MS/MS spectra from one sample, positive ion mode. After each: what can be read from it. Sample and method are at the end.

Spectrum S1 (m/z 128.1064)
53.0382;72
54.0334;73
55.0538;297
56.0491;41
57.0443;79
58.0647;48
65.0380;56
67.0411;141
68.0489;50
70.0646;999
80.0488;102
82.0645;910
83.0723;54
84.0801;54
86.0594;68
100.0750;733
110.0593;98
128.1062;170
Composition C7H14NO+; not identified further. Retention time: 3.7 min.
Assigned peaks: 128.1062 C7H14NO+ (precursor); 100.0750 C5H10NO+ loss of C2H4; 86.0594 C4H8NO+ loss of C3H6; 84.0801 C5H10N+ loss of C2H4O; 82.0645 C5H8N+ loss of C2H6O; 80.0488 C5H6N+ loss of C2H8O; 70.0646 C4H8N+ loss of C3H6O; 68.0489 C4H6N+ loss of C3H8O; 65.0380 C5H5+ loss of C2H9NO; 58.0647 C3H8N+ loss of C4H6O; 56.0491 C3H6N+ loss of C4H8O; 55.0538 C4H7+ loss of C3H7NO; 54.0334 C3H4N+ loss of C4H10O; 53.0382 C4H5+ loss of C3H9NO

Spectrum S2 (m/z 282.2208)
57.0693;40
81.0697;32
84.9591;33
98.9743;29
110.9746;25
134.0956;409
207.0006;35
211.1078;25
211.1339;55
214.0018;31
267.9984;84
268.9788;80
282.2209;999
Composition C20H28N+; not identified further. Retention time: 3.7 min.
Assigned peaks: 282.2209 C20H28N+ (precursor); 211.1339 C15H17N+•; 134.0956 C9H12N+; 81.0697 C6H9+; 57.0693 C4H9+
Ranked candidates for C20H27N [M+H]+: N-phenyl-4-(2,4,4-trimethylpentan-2-yl)aniline, CC(C)(C)CC(C)(C)c1ccc(Nc2ccccc2)cc1 14%; DBDPA, CC(C)(C)c1ccc(Nc2ccc(C(C)(C)C)cc2)cc1 4%; other 82%

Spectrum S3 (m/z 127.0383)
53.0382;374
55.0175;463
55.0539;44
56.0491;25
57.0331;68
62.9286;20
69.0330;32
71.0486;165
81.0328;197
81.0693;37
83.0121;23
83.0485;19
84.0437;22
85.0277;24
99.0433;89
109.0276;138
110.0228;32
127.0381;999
Composition C6H7O3+; not identified further. Retention time: 3.7 min.
Assigned peaks: 127.0381 C6H7O3+ (precursor); 109.0276 C6H5O2+ loss of H2O; 99.0433 C5H7O2+ loss of CO; 85.0277 C4H5O2+ loss of C2H2O; 83.0485 C5H7O+ loss of CO2; 83.0121 C4H3O2+ loss of C2H4O; 81.0328 C5H5O+ loss of CH2O2; 71.0486 C4H7O+ loss of C2O2; 69.0330 C4H5O+ loss of C2H2O2; 57.0331 C3H5O+ loss of C3H2O2; 55.0539 C4H7+ loss of C2O3; 55.0175 C3H3O+ loss of C3H4O2; 53.0382 C4H5+ loss of C2H2O3

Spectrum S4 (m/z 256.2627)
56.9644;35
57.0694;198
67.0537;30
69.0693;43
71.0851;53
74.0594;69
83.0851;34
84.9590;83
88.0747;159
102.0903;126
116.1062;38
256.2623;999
Level 3: C16H33NO | [M+H]+ | Palmitamide or isomer | C(CCCCCCC)CCCCCCCC(N)=O The spectrum does not place double bonds or branches. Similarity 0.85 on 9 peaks. Retention time: 3.8 min.
Assigned peaks: 256.2623 C16H34NO+ (precursor); 116.1062 C6H14NO+; 102.0903 C5H12NO+; 88.0747 C4H10NO+; 83.0851 C6H11+; 74.0594 C3H8NO+; 71.0851 C5H11+; 69.0693 C5H9+; 67.0537 C5H7+; 57.0694 C4H9+

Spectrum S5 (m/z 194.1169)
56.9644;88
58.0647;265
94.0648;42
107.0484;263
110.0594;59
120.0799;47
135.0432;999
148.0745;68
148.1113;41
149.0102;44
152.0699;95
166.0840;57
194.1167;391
C11H16NO2+; most likely C11H16NO2 as [M]+. No structure assigned. Retention time: 3.8 min.
Assigned peaks: 194.1167 C11H16NO2+ (precursor); 152.0699 C8H10NO2+ loss of C3H6; 148.1113 C10H14N+ loss of CH2O2; 148.0745 C9H10NO+ loss of C2H6O; 135.0432 C8H7O2+ loss of C3H9N; 120.0799 C8H10N+ loss of C3H6O2; 110.0594 C6H8NO+ loss of C5H8O; 107.0484 C7H7O+ loss of C4H9NO; 94.0648 C6H8N+; 58.0647 C3H8N+
Ranked candidates for C11H16NO2 [M]+: (4-carboxyphenyl)methyl-trimethylazanium, C[N+](C)(C)Cc1ccc(C(=O)O)cc1 57%; (3-carboxyphenyl)methyl-trimethylazanium, C[N+](C)(C)Cc1cccc(C(=O)O)c1 6%; other 37%

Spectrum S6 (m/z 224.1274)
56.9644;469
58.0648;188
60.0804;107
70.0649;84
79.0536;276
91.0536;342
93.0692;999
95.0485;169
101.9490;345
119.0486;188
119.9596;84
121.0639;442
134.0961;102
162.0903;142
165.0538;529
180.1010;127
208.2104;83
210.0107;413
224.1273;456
Composition C12H18NO3+; not identified further. Retention time: 3.7 min.
Assigned peaks: 224.1273 C12H18NO3+ (precursor); 180.1010 C10H14NO2+ loss of C2H4O; 165.0538 C9H9O3+ loss of C3H9N; 162.0903 C10H12NO+ loss of C2H6O2; 134.0961 C9H12N+ loss of C3H6O3; 121.0639 C8H9O+; 119.0486 C8H7O+; 95.0485 C6H7O+; 93.0692 C7H9+; 91.0536 C7H7+; 79.0536 C6H7+; 70.0649 C4H8N+; 60.0804 C3H10N+; 58.0648 C3H8N+
Ranked candidates for C12H18NO3 [M]+: tyrosine betaine, C[N+](C)(C)C(Cc1ccc(O)cc1)C(=O)O 10%; C[N+](C)(C)CC(OC(=O)O)c1ccccc1 (in silico) 5%; other 85%

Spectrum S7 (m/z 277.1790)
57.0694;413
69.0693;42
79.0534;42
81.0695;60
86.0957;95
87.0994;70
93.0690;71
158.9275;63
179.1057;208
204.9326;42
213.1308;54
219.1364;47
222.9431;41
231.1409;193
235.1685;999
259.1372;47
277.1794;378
Composition C17H25O3+; not identified further. Retention time: 3.8 min.
Assigned peaks: 277.1794 C17H25O3+ (precursor); 235.1685 C15H23O2+ loss of C2H2O; 219.1364 C14H19O2+ loss of C3H6O; 179.1057 C11H15O2+ loss of C6H10O; 93.0690 C7H9+; 81.0695 C6H9+; 79.0534 C6H7+; 69.0693 C5H9+; 57.0694 C4H9+
Ranked candidates for C17H24O3 [M+H]+: (2,6-ditert-butyl-4-formylphenyl) acetate, CC(=O)Oc1c(C(C)(C)C)cc(C=O)cc1C(C)(C)C 41%; (2,4-ditert-butyl-6-formylphenyl) acetate, CC(=O)Oc1c(C=O)cc(C(C)(C)C)cc1C(C)(C)C 4%; other 55%

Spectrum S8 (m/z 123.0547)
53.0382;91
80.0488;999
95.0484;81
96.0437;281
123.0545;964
Neutral formula C6H6N2O ([M+H]+); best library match Nicotinamide, SMILES NC(=O)c1cccnc1. Alternative with the same formula: Isonicotinamide (NC(=O)c1ccncc1). Retention time: 3.8 min.
Assigned peaks: 123.0545 C6H7N2O+ (precursor); 96.0437 C5H6NO+ loss of HCN; 80.0488 C5H6N+ loss of HNCO; 53.0382 C4H5+ loss of C2H2N2O

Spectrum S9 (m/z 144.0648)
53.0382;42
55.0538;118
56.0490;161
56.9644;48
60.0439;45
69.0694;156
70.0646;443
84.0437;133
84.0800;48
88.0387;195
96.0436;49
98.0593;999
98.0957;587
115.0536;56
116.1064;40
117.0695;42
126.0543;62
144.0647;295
Composition C6H10NO3+; not identified further. Retention time: 3.7 min.
Assigned peaks: 144.0647 C6H10NO3+ (precursor); 126.0543 C6H8NO2+ loss of H2O; 98.0593 C5H8NO+ loss of CH2O2; 96.0436 C5H6NO+ loss of CH4O2; 88.0387 C3H6NO2+ loss of C3H4O; 84.0437 C4H6NO+ loss of C2H4O2; 70.0646 C4H8N+ loss of C2H2O3; 69.0694 C5H9+ loss of CHNO3; 60.0439 C2H6NO+ loss of C4H4O2; 56.0490 C3H6N+ loss of C3H4O3; 55.0538 C4H7+ loss of C2H3NO3; 53.0382 C4H5+ loss of C2H5NO3

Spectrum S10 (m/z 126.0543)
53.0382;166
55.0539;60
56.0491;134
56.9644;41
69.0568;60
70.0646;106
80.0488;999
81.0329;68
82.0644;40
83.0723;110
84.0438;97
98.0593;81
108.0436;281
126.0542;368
Composition C6H8NO2+; not identified further. Retention time: 3.6 min.
Assigned peaks: 126.0542 C6H8NO2+ (precursor); 108.0436 C6H6NO+ loss of H2O; 98.0593 C5H8NO+ loss of CO; 84.0438 C4H6NO+ loss of C2H2O; 82.0644 C5H8N+ loss of CO2; 81.0329 C5H5O+ loss of CH3NO; 80.0488 C5H6N+ loss of CH2O2; 70.0646 C4H8N+ loss of C2O2; 56.0491 C3H6N+ loss of C3H2O2; 55.0539 C4H7+ loss of C2HNO2; 53.0382 C4H5+ loss of C2H3NO2

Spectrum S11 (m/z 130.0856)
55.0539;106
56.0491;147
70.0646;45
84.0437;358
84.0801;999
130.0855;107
Composition C6H12NO2+; not identified further. Retention time: 3.6 min.
Assigned peaks: 130.0855 C6H12NO2+ (precursor); 84.0801 C5H10N+ loss of CH2O2; 84.0437 C4H6NO+ loss of C2H6O; 70.0646 C4H8N+ loss of C2H4O2; 56.0491 C3H6N+ loss of C3H6O2; 55.0539 C4H7+ loss of C2H5NO2

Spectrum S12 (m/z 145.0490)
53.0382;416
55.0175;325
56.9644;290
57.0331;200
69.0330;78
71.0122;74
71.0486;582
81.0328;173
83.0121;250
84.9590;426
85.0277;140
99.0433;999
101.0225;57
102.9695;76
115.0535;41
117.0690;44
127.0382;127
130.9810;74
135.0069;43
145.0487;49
Composition C6H9O4+; not identified further. Retention time: 3.7 min.
Assigned peaks: 145.0487 C6H9O4+ (precursor); 127.0382 C6H7O3+ loss of H2O; 101.0225 C4H5O3+ loss of C2H4O; 99.0433 C5H7O2+ loss of CH2O2; 85.0277 C4H5O2+ loss of C2H4O2; 83.0121 C4H3O2+ loss of C2H6O2; 81.0328 C5H5O+ loss of CH2O2 + H2O; 71.0486 C4H7O+ loss of C2H2O3; 71.0122 C3H3O2+ loss of C3H6O2; 69.0330 C4H5O+ loss of C2H4O3; 57.0331 C3H5O+ loss of C3H4O3; 55.0175 C3H3O+ loss of C3H6O3; 53.0382 C4H5+ loss of C2H4O4

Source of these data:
Organism: Homo sapiens
Mass spectrometer: Orbitrap Fusion Lumos
Sample: group: suite 2 material C; extract: cold ethanol protein precipitation; material: plasma (NIST RM 8231 suite); method: C18 HSS T3, positive mode
Study: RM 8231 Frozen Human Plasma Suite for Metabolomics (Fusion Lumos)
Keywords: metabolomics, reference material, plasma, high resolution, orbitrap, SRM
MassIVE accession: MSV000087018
